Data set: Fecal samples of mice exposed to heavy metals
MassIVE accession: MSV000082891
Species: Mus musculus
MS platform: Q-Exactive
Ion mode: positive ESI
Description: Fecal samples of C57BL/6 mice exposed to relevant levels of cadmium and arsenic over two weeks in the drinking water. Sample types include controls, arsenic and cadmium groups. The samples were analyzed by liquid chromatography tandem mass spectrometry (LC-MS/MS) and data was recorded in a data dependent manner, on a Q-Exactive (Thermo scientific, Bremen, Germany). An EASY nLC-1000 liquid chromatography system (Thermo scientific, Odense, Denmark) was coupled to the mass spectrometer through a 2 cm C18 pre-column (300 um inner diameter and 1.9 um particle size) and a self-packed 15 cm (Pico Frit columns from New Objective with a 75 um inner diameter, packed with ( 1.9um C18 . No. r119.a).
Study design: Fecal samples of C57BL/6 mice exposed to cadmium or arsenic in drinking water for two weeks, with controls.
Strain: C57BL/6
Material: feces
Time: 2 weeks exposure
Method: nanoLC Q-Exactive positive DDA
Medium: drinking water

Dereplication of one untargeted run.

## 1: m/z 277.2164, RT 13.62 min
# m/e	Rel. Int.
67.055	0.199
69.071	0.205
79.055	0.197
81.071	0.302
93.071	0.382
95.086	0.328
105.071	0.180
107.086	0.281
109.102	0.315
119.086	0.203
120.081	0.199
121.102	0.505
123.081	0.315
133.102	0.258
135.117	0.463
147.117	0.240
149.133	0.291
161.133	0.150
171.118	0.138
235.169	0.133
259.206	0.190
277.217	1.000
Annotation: Formula only (level 4): ion C18H29O2+; adduct uncertain.
Peak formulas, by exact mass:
  67.055 C5H7+
  69.071 C5H9+
  79.055 C6H7+ (C12H22O2 lost)
  81.071 C6H9+ (C12H20O2 lost)
  93.071 C7H9+ (C11H20O2 lost)
  95.086 C7H11+ (C11H18O2 lost)
  105.071 C8H9+ (C10H20O2 lost)
  107.086 C8H11+ (C10H18O2 lost)
  109.102 C8H13+ (C10H16O2 lost)
  119.086 C9H11+ (C9H18O2 lost)
  121.102 C9H13+ (C9H16O2 lost)
  123.081 C8H11O+ (C10H18O lost)
  133.102 C10H13+ (C8H16O2 lost)
  135.117 C10H15+ (C8H14O2 lost)
  147.117 C11H15+ (C7H14O2 lost)
  149.133 C11H17+ (C7H12O2 lost)
  161.133 C12H17+ (C6H12O2 lost)
  235.169 C15H23O2+ (C3H6 lost)
  259.206 C18H27O+ (H2O lost)
  277.217 precursor

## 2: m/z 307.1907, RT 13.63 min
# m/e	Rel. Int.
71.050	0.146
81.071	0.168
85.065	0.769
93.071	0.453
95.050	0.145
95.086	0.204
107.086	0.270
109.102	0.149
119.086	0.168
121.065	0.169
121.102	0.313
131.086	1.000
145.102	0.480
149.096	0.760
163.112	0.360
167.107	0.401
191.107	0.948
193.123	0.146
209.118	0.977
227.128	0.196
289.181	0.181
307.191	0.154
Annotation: Ion formula C18H27O4+; adduct and structure open.
Peak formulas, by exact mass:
  71.050 C4H7O+
  81.071 C6H9+
  85.065 C5H9O+
  93.071 C7H9+
  95.050 C6H7O+
  95.086 C7H11+
  107.086 C8H11+
  109.102 C8H13+ (C10H14O4 lost)
  119.086 C9H11+ (C9H16O4 lost)
  121.065 C8H9O+ (C10H18O3 lost)
  121.102 C9H13+ (C9H14O4 lost)
  131.086 C10H11+ (C8H16O4 lost)
  145.102 C11H13+ (C7H14O4 lost)
  149.096 C10H13O+ (C8H14O3 lost)
  163.112 C11H15O+ (C7H12O3 lost)
  167.107 C10H15O2+ (C8H12O2 lost)
  191.107 C12H15O2+ (C6H12O2 lost)
  193.123 C12H17O2+ (C6H10O2 lost)
  209.118 C12H17O3+ (C6H10O lost)
  227.128 C12H19O4+ (C6H8 lost)
  289.181 C18H25O3+ (H2O lost)
  307.191 precursor

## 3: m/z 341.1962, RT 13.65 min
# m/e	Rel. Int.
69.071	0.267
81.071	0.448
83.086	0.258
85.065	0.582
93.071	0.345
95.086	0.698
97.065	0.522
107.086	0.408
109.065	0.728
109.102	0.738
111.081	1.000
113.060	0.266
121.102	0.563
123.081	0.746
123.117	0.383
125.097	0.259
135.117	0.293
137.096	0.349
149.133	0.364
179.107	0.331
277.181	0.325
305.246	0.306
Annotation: Ion formula C18H29O6+; adduct and structure open.
Peak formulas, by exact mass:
  69.071 C5H9+
  81.071 C6H9+
  83.086 C6H11+
  85.065 C5H9O+
  93.071 C7H9+
  95.086 C7H11+
  97.065 C6H9O+
  107.086 C8H11+
  109.065 C7H9O+
  109.102 C8H13+
  111.081 C7H11O+
  113.060 C6H9O2+
  121.102 C9H13+
  123.081 C8H11O+
  123.117 C9H15+
  125.097 C8H13O+
  135.117 C10H15+
  137.096 C9H13O+
  149.133 C11H17+ (C7H12O6 lost)
  179.107 C11H15O2+ (C7H14O4 lost)
  277.181 C17H25O3+ (CH2O2 + H2O lost)

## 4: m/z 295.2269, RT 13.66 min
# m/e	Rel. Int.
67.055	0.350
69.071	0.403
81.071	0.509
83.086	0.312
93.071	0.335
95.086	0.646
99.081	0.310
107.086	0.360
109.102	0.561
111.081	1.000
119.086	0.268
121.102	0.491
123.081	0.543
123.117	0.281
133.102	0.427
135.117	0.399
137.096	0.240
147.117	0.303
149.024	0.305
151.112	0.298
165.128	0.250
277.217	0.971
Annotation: Ion formula C18H31O3+; adduct and structure open.
Peak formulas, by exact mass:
  67.055 C5H7+
  69.071 C5H9+
  81.071 C6H9+
  83.086 C6H11+
  93.071 C7H9+
  95.086 C7H11+
  99.081 C6H11O+ (C12H20O2 lost)
  107.086 C8H11+ (C10H20O3 lost)
  109.102 C8H13+ (C10H18O3 lost)
  111.081 C7H11O+ (C11H20O2 lost)
  119.086 C9H11+ (C9H20O3 lost)
  121.102 C9H13+ (C9H18O3 lost)
  123.081 C8H11O+ (C10H20O2 lost)
  123.117 C9H15+ (C9H16O3 lost)
  133.102 C10H13+ (C8H18O3 lost)
  135.117 C10H15+ (C8H16O3 lost)
  137.096 C9H13O+ (C9H18O2 lost)
  147.117 C11H15+ (C7H16O3 lost)
  151.112 C10H15O+ (C8H16O2 lost)
  165.128 C11H17O+ (C7H14O2 lost)
  277.217 C18H29O2+ (H2O lost)

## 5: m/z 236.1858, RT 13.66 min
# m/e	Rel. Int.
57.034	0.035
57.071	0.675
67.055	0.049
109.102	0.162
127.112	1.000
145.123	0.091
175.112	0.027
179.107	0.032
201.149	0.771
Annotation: Ion formula C11H26NO4+; adduct and structure open.
Peak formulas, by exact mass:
  57.071 C4H9+ (C7H17NO4 lost)
  67.055 C5H7+ (C6H19NO4 lost)
  109.102 C8H13+ (C3H13NO4 lost)
  127.112 C8H15O+ (C3H11NO3 lost)
  145.123 C8H17O2+ (C3H9NO2 lost)
  201.149 C11H21O3+ (H2O + NH3 lost)

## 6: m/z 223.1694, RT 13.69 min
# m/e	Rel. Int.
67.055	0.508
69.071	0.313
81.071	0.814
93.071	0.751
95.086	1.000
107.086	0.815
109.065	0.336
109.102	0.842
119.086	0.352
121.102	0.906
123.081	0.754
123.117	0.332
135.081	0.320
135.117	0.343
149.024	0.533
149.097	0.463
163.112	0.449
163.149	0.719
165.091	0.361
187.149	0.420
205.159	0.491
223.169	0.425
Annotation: Ion formula C14H23O2+; adduct and structure open.
Peak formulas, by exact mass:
  67.055 C5H7+ (C9H16O2 lost)
  69.071 C5H9+ (C9H14O2 lost)
  81.071 C6H9+ (C8H14O2 lost)
  93.071 C7H9+ (C7H14O2 lost)
  95.086 C7H11+ (C7H12O2 lost)
  107.086 C8H11+ (C6H12O2 lost)
  109.065 C7H9O+ (C7H14O lost)
  109.102 C8H13+ (C6H10O2 lost)
  119.086 C9H11+ (C5H12O2 lost)
  121.102 C9H13+ (C5H10O2 lost)
  123.081 C8H11O+ (C6H12O lost)
  123.117 C9H15+ (C5H8O2 lost)
  135.081 C9H11O+ (C5H12O lost)
  135.117 C10H15+ (C4H8O2 lost)
  149.097 C10H13O+ (C4H10O lost)
  163.112 C11H15O+ (C3H8O lost)
  163.149 C12H19+ (C2H4O2 lost)
  165.091 C10H13O2+ (C4H10 lost)
  187.149 C14H19+ (2 H2O lost)
  205.159 C14H21O+ (H2O lost)
  223.169 precursor

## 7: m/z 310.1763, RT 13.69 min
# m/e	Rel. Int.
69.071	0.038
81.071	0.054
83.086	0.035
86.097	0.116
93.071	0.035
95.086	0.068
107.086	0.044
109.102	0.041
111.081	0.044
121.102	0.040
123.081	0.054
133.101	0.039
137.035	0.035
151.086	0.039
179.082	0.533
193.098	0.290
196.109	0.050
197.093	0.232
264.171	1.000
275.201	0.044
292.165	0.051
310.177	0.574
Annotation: Likely formula C15H23N3O4 ([M+H]+, ion C15H24N3O4+).
Peak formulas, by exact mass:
  81.071 C6H9+
  86.097 C5H12N+
  95.086 C7H11+
  107.086 C8H11+
  109.102 C8H13+
  111.081 C7H11O+ (C8H13N3O3 lost)
  123.081 C8H11O+ (C7H13N3O3 lost)
  179.082 C9H11N2O2+ (C6H13NO2 lost)
  193.098 C10H13N2O2+ (C5H11NO2 lost)
  196.109 C9H14N3O2+ (C6H10O2 lost)
  197.093 C9H13N2O3+ (C6H11NO lost)
  264.171 C14H22N3O2+ (CH2O2 lost)
  310.177 precursor

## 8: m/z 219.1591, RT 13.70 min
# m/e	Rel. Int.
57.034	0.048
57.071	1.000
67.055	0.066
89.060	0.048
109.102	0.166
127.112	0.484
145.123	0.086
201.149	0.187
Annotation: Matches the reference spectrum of MG 8:0: C11H22O4, ion [M+H]+. Compound class: monoacylglycerol.
Peak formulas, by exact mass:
  57.034 C3H5O+ (C8H18O3 lost)
  57.071 C4H9+ (C7H14O4 lost)
  67.055 C5H7+ (C6H16O4 lost)
  89.060 C4H9O2+ (C7H14O2 lost)
  109.102 C8H13+ (C3H10O4 lost)
  127.112 C8H15O+ (C3H8O3 lost)
  145.123 C8H17O2+ (C3H6O2 lost)
  201.149 C11H21O3+ (H2O lost)

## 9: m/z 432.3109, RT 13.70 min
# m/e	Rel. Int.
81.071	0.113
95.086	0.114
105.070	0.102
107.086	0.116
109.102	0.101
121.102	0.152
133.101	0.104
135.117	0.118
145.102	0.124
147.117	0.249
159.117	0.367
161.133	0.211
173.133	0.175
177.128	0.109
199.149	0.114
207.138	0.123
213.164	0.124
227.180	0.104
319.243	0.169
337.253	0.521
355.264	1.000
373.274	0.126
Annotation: Ion formula C26H42NO4+; adduct and structure open. Class: Steroids and steroid derivatives.
Peak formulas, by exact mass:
  81.071 C6H9+
  95.086 C7H11+
  105.070 C8H9+
  107.086 C8H11+
  109.102 C8H13+
  121.102 C9H13+
  133.101 C10H13+
  135.117 C10H15+
  145.102 C11H13+
  147.117 C11H15+
  159.117 C12H15+
  161.133 C12H17+
  173.133 C13H17+
  177.128 C12H17O+
  199.149 C15H19+
  207.138 C13H19O2+
  213.164 C16H21+
  227.180 C17H23+
  319.243 C24H31+ (C2H11NO4 lost)
  337.253 C24H33O+ (C2H9NO3 lost)
  355.264 C24H35O2+ (C2H7NO2 lost)
  373.274 C24H37O3+ (C2H5NO lost)

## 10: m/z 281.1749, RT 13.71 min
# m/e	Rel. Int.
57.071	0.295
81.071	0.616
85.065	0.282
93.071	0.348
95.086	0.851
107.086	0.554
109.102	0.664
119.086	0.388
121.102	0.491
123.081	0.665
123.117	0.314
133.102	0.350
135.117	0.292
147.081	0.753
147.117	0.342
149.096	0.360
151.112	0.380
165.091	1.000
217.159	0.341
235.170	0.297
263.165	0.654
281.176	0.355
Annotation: Ion formula C16H25O4+; adduct and structure open.
Peak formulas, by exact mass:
  57.071 C4H9+
  81.071 C6H9+
  85.065 C5H9O+ (C11H16O3 lost)
  93.071 C7H9+ (C9H16O4 lost)
  95.086 C7H11+ (C9H14O4 lost)
  107.086 C8H11+ (C8H14O4 lost)
  109.102 C8H13+ (C8H12O4 lost)
  119.086 C9H11+ (C7H14O4 lost)
  121.102 C9H13+ (C7H12O4 lost)
  123.081 C8H11O+ (C8H14O3 lost)
  123.117 C9H15+ (C7H10O4 lost)
  133.102 C10H13+ (C6H12O4 lost)
  135.117 C10H15+ (C6H10O4 lost)
  147.081 C10H11O+ (C6H14O3 lost)
  147.117 C11H15+ (C5H10O4 lost)
  149.096 C10H13O+ (C6H12O3 lost)
  151.112 C10H15O+ (C6H10O3 lost)
  165.091 C10H13O2+ (C6H12O2 lost)
  217.159 C15H21O+ (CH2O2 + H2O lost)
  235.170 C15H23O2+ (CH2O2 lost)
  263.165 C16H23O3+ (H2O lost)
  281.176 precursor

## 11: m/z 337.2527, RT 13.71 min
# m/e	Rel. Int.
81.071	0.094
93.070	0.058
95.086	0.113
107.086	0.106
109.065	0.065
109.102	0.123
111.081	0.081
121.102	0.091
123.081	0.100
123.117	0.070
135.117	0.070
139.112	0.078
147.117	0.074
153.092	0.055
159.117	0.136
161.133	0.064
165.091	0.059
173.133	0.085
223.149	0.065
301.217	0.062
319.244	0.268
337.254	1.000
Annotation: Best ion formula, uncertain: C24H33O+. Possibly an in-source product of 9.
Peak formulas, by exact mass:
  81.071 C6H9+
  93.070 C7H9+
  95.086 C7H11+
  107.086 C8H11+
  109.065 C7H9O+
  109.102 C8H13+
  111.081 C7H11O+
  121.102 C9H13+
  123.081 C8H11O+
  123.117 C9H15+
  135.117 C10H15+
  139.112 C9H15O+ (C15H18 lost)
  147.117 C11H15+ (C13H18O lost)
  159.117 C12H15+ (C12H18O lost)
  161.133 C12H17+ (C12H16O lost)
  173.133 C13H17+ (C11H16O lost)
  223.149 C17H19+ (C7H14O lost)
  319.244 C24H31+ (H2O lost)
  337.254 precursor

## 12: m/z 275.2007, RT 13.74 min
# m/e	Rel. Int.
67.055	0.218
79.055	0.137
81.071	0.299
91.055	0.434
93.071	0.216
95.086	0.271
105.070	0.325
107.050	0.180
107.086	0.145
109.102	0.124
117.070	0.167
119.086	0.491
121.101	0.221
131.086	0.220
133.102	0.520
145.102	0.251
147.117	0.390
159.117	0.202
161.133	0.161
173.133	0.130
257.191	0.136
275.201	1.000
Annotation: Ion formula C18H27O2+; adduct and structure open. May be an in-source fragment.
Peak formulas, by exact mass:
  67.055 C5H7+
  79.055 C6H7+ (C12H20O2 lost)
  81.071 C6H9+ (C12H18O2 lost)
  91.055 C7H7+ (C11H20O2 lost)
  93.071 C7H9+ (C11H18O2 lost)
  95.086 C7H11+ (C11H16O2 lost)
  105.070 C8H9+ (C10H18O2 lost)
  107.050 C7H7O+ (C11H20O lost)
  107.086 C8H11+ (C10H16O2 lost)
  109.102 C8H13+ (C10H14O2 lost)
  117.070 C9H9+ (C9H18O2 lost)
  119.086 C9H11+ (C9H16O2 lost)
  121.101 C9H13+ (C9H14O2 lost)
  131.086 C10H11+ (C8H16O2 lost)
  133.102 C10H13+ (C8H14O2 lost)
  145.102 C11H13+ (C7H14O2 lost)
  147.117 C11H15+ (C7H12O2 lost)
  159.117 C12H15+ (C6H12O2 lost)
  161.133 C12H17+ (C6H10O2 lost)
  173.133 C13H17+ (C5H10O2 lost)
  257.191 C18H25O+ (H2O lost)
  275.201 precursor

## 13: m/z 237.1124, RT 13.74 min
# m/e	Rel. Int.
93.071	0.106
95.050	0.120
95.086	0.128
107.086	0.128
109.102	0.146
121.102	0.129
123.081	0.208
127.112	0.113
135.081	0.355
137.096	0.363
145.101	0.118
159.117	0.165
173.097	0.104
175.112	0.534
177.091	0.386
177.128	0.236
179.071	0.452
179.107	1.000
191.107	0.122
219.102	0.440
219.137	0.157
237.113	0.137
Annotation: Ion formula C13H17O4+; adduct and structure open.
Peak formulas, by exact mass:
  93.071 C7H9+ (C6H8O4 lost)
  95.050 C6H7O+ (C7H10O3 lost)
  95.086 C7H11+ (C6H6O4 lost)
  107.086 C8H11+ (C5H6O4 lost)
  109.102 C8H13+ (C5H4O4 lost)
  121.102 C9H13+ (C4H4O4 lost)
  123.081 C8H11O+ (C5H6O3 lost)
  135.081 C9H11O+ (C4H6O3 lost)
  137.096 C9H13O+ (C4H4O3 lost)
  145.101 C11H13+ (C2H4O4 lost)
  159.117 C12H15+ (CH2O4 lost)
  173.097 C12H13O+ (CH2O2 + H2O lost)
  175.112 C12H15O+ (CH2O3 lost)
  177.091 C11H13O2+ (C2H4O2 lost)
  179.071 C10H11O3+ (C3H6O lost)
  179.107 C11H15O2+ (C2H2O2 lost)
  191.107 C12H15O2+ (CH2O2 lost)
  219.102 C13H15O3+ (H2O lost)
  237.113 precursor

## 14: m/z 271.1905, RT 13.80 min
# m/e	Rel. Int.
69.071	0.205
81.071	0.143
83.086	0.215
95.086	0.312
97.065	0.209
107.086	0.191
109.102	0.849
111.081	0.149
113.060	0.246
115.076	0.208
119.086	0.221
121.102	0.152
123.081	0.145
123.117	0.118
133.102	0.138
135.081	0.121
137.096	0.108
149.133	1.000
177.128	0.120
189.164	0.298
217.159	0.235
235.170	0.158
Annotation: Likely formula C15H26O4 ([M+H]+, ion C15H27O4+).
Peak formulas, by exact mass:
  69.071 C5H9+
  81.071 C6H9+ (C9H18O4 lost)
  83.086 C6H11+ (C9H16O4 lost)
  95.086 C7H11+ (C8H16O4 lost)
  97.065 C6H9O+ (C9H18O3 lost)
  107.086 C8H11+ (C7H16O4 lost)
  109.102 C8H13+ (C7H14O4 lost)
  111.081 C7H11O+ (C8H16O3 lost)
  113.060 C6H9O2+ (C9H18O2 lost)
  115.076 C6H11O2+ (C9H16O2 lost)
  119.086 C9H11+ (C6H16O4 lost)
  121.102 C9H13+ (C6H14O4 lost)
  123.081 C8H11O+ (C7H16O3 lost)
  123.117 C9H15+ (C6H12O4 lost)
  133.102 C10H13+ (C5H14O4 lost)
  135.081 C9H11O+ (C6H16O3 lost)
  137.096 C9H13O+ (C6H14O3 lost)
  149.133 C11H17+ (C4H10O4 lost)
  177.128 C12H17O+ (C3H10O3 lost)
  189.164 C14H21+ (CH6O4 lost)
  217.159 C15H21O+ (3 H2O lost)
  235.170 C15H23O2+ (2 H2O lost)

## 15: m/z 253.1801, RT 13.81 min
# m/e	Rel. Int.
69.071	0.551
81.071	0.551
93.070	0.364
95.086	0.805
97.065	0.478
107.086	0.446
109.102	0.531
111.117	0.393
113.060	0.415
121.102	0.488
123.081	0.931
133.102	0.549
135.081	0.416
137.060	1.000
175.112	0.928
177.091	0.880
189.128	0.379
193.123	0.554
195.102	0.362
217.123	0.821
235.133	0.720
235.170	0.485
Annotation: Likely formula C15H24O3 ([M+H]+, ion C15H25O3+).
Peak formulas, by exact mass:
  69.071 C5H9+ (C10H16O3 lost)
  81.071 C6H9+ (C9H16O3 lost)
  93.070 C7H9+ (C8H16O3 lost)
  95.086 C7H11+ (C8H14O3 lost)
  97.065 C6H9O+ (C9H16O2 lost)
  107.086 C8H11+ (C7H14O3 lost)
  109.102 C8H13+ (C7H12O3 lost)
  111.117 C8H15+ (C7H10O3 lost)
  113.060 C6H9O2+ (C9H16O lost)
  121.102 C9H13+ (C6H12O3 lost)
  123.081 C8H11O+ (C7H14O2 lost)
  133.102 C10H13+ (C5H12O3 lost)
  135.081 C9H11O+ (C6H14O2 lost)
  137.060 C8H9O2+ (C7H16O lost)
  175.112 C12H15O+ (C3H10O2 lost)
  189.128 C13H17O+ (C2H8O2 lost)
  193.123 C12H17O2+ (C3H8O lost)
  195.102 C11H15O3+ (C4H10 lost)
  235.170 C15H23O2+ (H2O lost)

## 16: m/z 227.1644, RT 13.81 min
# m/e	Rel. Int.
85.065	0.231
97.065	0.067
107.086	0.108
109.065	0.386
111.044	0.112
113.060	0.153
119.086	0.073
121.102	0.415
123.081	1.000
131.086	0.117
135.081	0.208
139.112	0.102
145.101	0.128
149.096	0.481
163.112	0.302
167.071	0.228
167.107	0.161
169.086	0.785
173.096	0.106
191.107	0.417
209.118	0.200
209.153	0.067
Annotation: Likely formula C13H22O3 ([M+H]+, ion C13H23O3+).
Peak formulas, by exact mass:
  85.065 C5H9O+ (C8H14O2 lost)
  97.065 C6H9O+ (C7H14O2 lost)
  107.086 C8H11+ (C5H12O3 lost)
  109.065 C7H9O+ (C6H14O2 lost)
  111.044 C6H7O2+ (C7H16O lost)
  113.060 C6H9O2+ (C7H14O lost)
  119.086 C9H11+ (C4H12O3 lost)
  121.102 C9H13+ (C4H10O3 lost)
  123.081 C8H11O+ (C5H12O2 lost)
  131.086 C10H11+ (C3H12O3 lost)
  139.112 C9H15O+ (C4H8O2 lost)
  145.101 C11H13+ (C2H10O3 lost)
  149.096 C10H13O+ (C3H10O2 lost)
  163.112 C11H15O+ (C2H8O2 lost)
  167.107 C10H15O2+ (C3H8O lost)
  169.086 C9H13O3+ (C4H10 lost)

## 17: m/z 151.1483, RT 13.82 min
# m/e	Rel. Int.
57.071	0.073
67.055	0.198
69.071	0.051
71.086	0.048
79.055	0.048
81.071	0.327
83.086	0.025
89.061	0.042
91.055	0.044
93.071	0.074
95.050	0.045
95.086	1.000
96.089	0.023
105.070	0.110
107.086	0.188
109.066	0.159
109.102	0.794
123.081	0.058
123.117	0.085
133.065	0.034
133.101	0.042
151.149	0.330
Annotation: Ion formula C11H19+; adduct and structure open.
Peak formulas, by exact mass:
  57.071 C4H9+ (C7H10 lost)
  67.055 C5H7+ (C6H12 lost)
  69.071 C5H9+ (C6H10 lost)
  71.086 C5H11+ (C6H8 lost)
  79.055 C6H7+ (C5H12 lost)
  81.071 C6H9+ (C5H10 lost)
  93.071 C7H9+ (C4H10 lost)
  95.086 C7H11+ (C4H8 lost)
  107.086 C8H11+ (C3H8 lost)
  109.102 C8H13+ (C3H6 lost)
  123.117 C9H15+ (C2H4 lost)
  151.149 precursor

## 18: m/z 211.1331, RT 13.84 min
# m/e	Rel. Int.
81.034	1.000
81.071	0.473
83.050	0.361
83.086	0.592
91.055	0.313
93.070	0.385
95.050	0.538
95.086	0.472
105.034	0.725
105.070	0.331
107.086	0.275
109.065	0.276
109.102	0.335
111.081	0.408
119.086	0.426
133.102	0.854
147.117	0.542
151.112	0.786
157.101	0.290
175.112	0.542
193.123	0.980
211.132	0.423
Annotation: Likely formula C12H18O3 ([M+H]+, ion C12H19O3+).
Peak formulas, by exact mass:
  81.034 C5H5O+ (C7H14O2 lost)
  81.071 C6H9+ (C6H10O3 lost)
  83.050 C5H7O+ (C7H12O2 lost)
  83.086 C6H11+ (C6H8O3 lost)
  91.055 C7H7+ (C5H12O3 lost)
  93.070 C7H9+ (C5H10O3 lost)
  95.050 C6H7O+ (C6H12O2 lost)
  95.086 C7H11+ (C5H8O3 lost)
  105.034 C7H5O+ (C5H14O2 lost)
  105.070 C8H9+ (C4H10O3 lost)
  107.086 C8H11+ (C4H8O3 lost)
  109.065 C7H9O+ (C5H10O2 lost)
  109.102 C8H13+ (C4H6O3 lost)
  111.081 C7H11O+ (C5H8O2 lost)
  119.086 C9H11+ (C3H8O3 lost)
  133.102 C10H13+ (C2H6O3 lost)
  147.117 C11H15+ (CH2O2 + H2O lost)
  151.112 C10H15O+ (C2H4O2 lost)
  157.101 C12H13+ (3 H2O lost)
  175.112 C12H15O+ (2 H2O lost)
  193.123 C12H17O2+ (H2O lost)
  211.132 precursor
Chance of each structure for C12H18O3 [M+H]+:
  Jasmonic acid, CCC=CCC1C(=O)CCC1CC(=O)O 0.40
  something else 0.60

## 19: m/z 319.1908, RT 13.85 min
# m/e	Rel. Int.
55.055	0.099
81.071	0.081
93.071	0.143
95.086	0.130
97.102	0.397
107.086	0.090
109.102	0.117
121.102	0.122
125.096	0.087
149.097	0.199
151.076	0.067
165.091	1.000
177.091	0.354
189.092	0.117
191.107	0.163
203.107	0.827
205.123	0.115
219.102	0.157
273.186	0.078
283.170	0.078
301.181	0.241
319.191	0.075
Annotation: Ion formula C19H27O4+; adduct and structure open.
Peak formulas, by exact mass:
  55.055 C4H7+
  81.071 C6H9+
  93.071 C7H9+
  95.086 C7H11+
  97.102 C7H13+
  107.086 C8H11+
  109.102 C8H13+
  121.102 C9H13+ (C10H14O4 lost)
  125.096 C8H13O+ (C11H14O3 lost)
  149.097 C10H13O+ (C9H14O3 lost)
  151.076 C9H11O2+ (C10H16O2 lost)
  165.091 C10H13O2+ (C9H14O2 lost)
  177.091 C11H13O2+ (C8H14O2 lost)
  189.092 C12H13O2+ (C7H14O2 lost)
  191.107 C12H15O2+ (C7H12O2 lost)
  203.107 C13H15O2+ (C6H12O2 lost)
  205.123 C13H17O2+ (C6H10O2 lost)
  219.102 C13H15O3+ (C6H12O lost)
  273.186 C18H25O2+ (CH2O2 lost)
  283.170 C19H23O2+ (2 H2O lost)
  301.181 C19H25O3+ (H2O lost)
  319.191 precursor

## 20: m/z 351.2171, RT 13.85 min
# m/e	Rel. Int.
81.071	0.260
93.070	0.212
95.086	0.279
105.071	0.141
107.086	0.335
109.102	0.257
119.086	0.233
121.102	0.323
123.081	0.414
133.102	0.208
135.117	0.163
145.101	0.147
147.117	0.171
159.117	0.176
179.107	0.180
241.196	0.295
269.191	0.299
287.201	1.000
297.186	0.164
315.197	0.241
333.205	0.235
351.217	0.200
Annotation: Ion formula C20H31O5+; adduct and structure open.
Peak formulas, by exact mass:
  81.071 C6H9+
  93.070 C7H9+
  95.086 C7H11+
  105.071 C8H9+
  107.086 C8H11+
  109.102 C8H13+
  119.086 C9H11+
  121.102 C9H13+
  123.081 C8H11O+
  133.102 C10H13+
  135.117 C10H15+
  145.101 C11H13+
  147.117 C11H15+
  159.117 C12H15+ (C8H16O5 lost)
  179.107 C11H15O2+ (C9H16O3 lost)
  241.196 C18H25+ (C2H6O5 lost)
  269.191 C19H25O+ (CH6O4 lost)
  287.201 C19H27O2+ (CH2O2 + H2O lost)
  297.186 C20H25O2+ (3 H2O lost)
  315.197 C20H27O3+ (2 H2O lost)
  351.217 precursor

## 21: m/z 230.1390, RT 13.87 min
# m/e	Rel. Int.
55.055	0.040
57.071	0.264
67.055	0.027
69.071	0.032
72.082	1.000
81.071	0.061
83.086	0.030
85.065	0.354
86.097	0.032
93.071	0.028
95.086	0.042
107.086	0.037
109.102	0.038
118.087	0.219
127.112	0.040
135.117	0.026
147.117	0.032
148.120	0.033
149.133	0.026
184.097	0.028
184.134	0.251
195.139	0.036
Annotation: Likely formula C11H19NO4 ([M+H]+, ion C11H20NO4+). Class: Carboxylic acids and derivatives.
Peak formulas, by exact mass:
  55.055 C4H7+ (C7H13NO4 lost)
  57.071 C4H9+ (C7H11NO4 lost)
  72.082 C4H10N+ (C7H10O4 lost)
  81.071 C6H9+ (C5H11NO4 lost)
  85.065 C5H9O+ (C6H11NO3 lost)
  95.086 C7H11+ (C4H9NO4 lost)
  118.087 C5H12NO2+ (C6H8O2 lost)
  184.134 C10H18NO2+ (CH2O2 lost)
Chance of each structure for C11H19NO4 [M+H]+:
  3-methyl-2-[(4-methyl-2-oxopentanoyl)amino]butanoic acid, CC(C)CC(=O)C(=O)NC(C(=O)O)C(C)C (in silico) 0.06
  CCC(C)C(=O)C(=O)NC(C(=O)O)C(C)C (in silico) 0.05
  CCCCC(=O)C(=O)NC(C(=O)O)C(C)C (in silico) 0.04
  something else 0.85

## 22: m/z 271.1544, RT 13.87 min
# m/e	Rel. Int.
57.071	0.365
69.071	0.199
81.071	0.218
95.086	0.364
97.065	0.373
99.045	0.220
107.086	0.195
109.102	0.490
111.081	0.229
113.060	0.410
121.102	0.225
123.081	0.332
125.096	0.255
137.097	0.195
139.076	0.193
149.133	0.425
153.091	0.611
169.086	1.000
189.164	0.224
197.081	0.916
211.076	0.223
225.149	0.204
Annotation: Likely formula C14H22O5 ([M+H]+, ion C14H23O5+).
Peak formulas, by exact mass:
  57.071 C4H9+
  69.071 C5H9+
  81.071 C6H9+ (C8H14O5 lost)
  95.086 C7H11+ (C7H12O5 lost)
  97.065 C6H9O+ (C8H14O4 lost)
  99.045 C5H7O2+ (C9H16O3 lost)
  107.086 C8H11+ (C6H12O5 lost)
  109.102 C8H13+ (C6H10O5 lost)
  111.081 C7H11O+ (C7H12O4 lost)
  113.060 C6H9O2+ (C8H14O3 lost)
  121.102 C9H13+ (C5H10O5 lost)
  123.081 C8H11O+ (C6H12O4 lost)
  125.096 C8H13O+ (C6H10O4 lost)
  137.097 C9H13O+ (C5H10O4 lost)
  139.076 C8H11O2+ (C6H12O3 lost)
  149.133 C11H17+ (C3H6O5 lost)
  153.091 C9H13O2+ (C5H10O3 lost)
  169.086 C9H13O3+ (C5H10O2 lost)
  197.081 C10H13O4+ (C4H10O lost)
  225.149 C13H21O3+ (CH2O2 lost)

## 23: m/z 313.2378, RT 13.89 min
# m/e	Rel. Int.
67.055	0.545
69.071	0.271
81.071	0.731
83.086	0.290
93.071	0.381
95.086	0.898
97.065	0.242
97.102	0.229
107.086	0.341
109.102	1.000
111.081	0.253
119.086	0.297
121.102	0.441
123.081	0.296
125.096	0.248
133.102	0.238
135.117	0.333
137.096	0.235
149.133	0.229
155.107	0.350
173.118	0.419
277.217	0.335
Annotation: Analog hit: FA 18:2;O | [M+H]+ | delta +15.9949 | +O. Ion C18H33O4+, neutral C18H32O4. Likely change: an extra oxygen (hydroxylated or oxidized form). Treat the relationship as a lead only.
Peak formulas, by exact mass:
  67.055 C5H7+
  69.071 C5H9+
  81.071 C6H9+
  83.086 C6H11+
  93.071 C7H9+
  95.086 C7H11+
  97.065 C6H9O+
  97.102 C7H13+
  107.086 C8H11+
  109.102 C8H13+
  111.081 C7H11O+
  119.086 C9H11+ (C9H22O4 lost)
  121.102 C9H13+ (C9H20O4 lost)
  123.081 C8H11O+ (C10H22O3 lost)
  125.096 C8H13O+ (C10H20O3 lost)
  133.102 C10H13+ (C8H20O4 lost)
  135.117 C10H15+ (C8H18O4 lost)
  137.096 C9H13O+ (C9H20O3 lost)
  149.133 C11H17+ (C7H16O4 lost)
  155.107 C9H15O2+ (C9H18O2 lost)
  277.217 C18H29O2+ (2 H2O lost)

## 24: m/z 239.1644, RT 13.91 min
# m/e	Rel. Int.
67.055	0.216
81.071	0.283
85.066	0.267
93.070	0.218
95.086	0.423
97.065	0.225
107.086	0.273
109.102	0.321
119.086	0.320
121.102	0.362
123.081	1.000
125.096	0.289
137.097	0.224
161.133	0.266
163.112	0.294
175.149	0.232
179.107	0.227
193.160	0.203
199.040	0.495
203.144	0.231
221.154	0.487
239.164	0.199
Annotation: Ion formula C14H23O3+; adduct and structure open.
Peak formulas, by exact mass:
  67.055 C5H7+ (C9H16O3 lost)
  81.071 C6H9+ (C8H14O3 lost)
  85.066 C5H9O+ (C9H14O2 lost)
  93.070 C7H9+ (C7H14O3 lost)
  95.086 C7H11+ (C7H12O3 lost)
  97.065 C6H9O+ (C8H14O2 lost)
  107.086 C8H11+ (C6H12O3 lost)
  109.102 C8H13+ (C6H10O3 lost)
  119.086 C9H11+ (C5H12O3 lost)
  121.102 C9H13+ (C5H10O3 lost)
  123.081 C8H11O+ (C6H12O2 lost)
  125.096 C8H13O+ (C6H10O2 lost)
  137.097 C9H13O+ (C5H10O2 lost)
  161.133 C12H17+ (C2H6O3 lost)
  163.112 C11H15O+ (C3H8O2 lost)
  175.149 C13H19+ (CH2O2 + H2O lost)
  179.107 C11H15O2+ (C3H8O lost)
  193.160 C13H21O+ (CH2O2 lost)
  203.144 C14H19O+ (2 H2O lost)
  221.154 C14H21O2+ (H2O lost)
  239.164 precursor

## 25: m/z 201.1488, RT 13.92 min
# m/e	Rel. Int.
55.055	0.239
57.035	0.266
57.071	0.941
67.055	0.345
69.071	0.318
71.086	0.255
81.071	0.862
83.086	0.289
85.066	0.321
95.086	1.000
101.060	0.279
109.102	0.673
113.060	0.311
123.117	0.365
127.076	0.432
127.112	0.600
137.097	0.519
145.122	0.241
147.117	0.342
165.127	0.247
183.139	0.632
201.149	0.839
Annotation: Likely formula C11H20O3 ([M+H]+, ion C11H21O3+).
Peak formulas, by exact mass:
  55.055 C4H7+ (C7H14O3 lost)
  57.035 C3H5O+ (C8H16O2 lost)
  57.071 C4H9+ (C7H12O3 lost)
  67.055 C5H7+ (C6H14O3 lost)
  69.071 C5H9+ (C6H12O3 lost)
  71.086 C5H11+ (C6H10O3 lost)
  81.071 C6H9+ (C5H12O3 lost)
  83.086 C6H11+ (C5H10O3 lost)
  85.066 C5H9O+ (C6H12O2 lost)
  95.086 C7H11+ (C4H10O3 lost)
  101.060 C5H9O2+ (C6H12O lost)
  109.102 C8H13+ (C3H8O3 lost)
  113.060 C6H9O2+ (C5H12O lost)
  123.117 C9H15+ (C2H6O3 lost)
  127.076 C7H11O2+ (C4H10O lost)
  127.112 C8H15O+ (C3H6O2 lost)
  137.097 C9H13O+ (C2H8O2 lost)
  145.122 C8H17O2+ (C3H4O lost)
  147.117 C11H15+ (3 H2O lost)
  165.127 C11H17O+ (2 H2O lost)
  183.139 C11H19O2+ (H2O lost)
  201.149 precursor
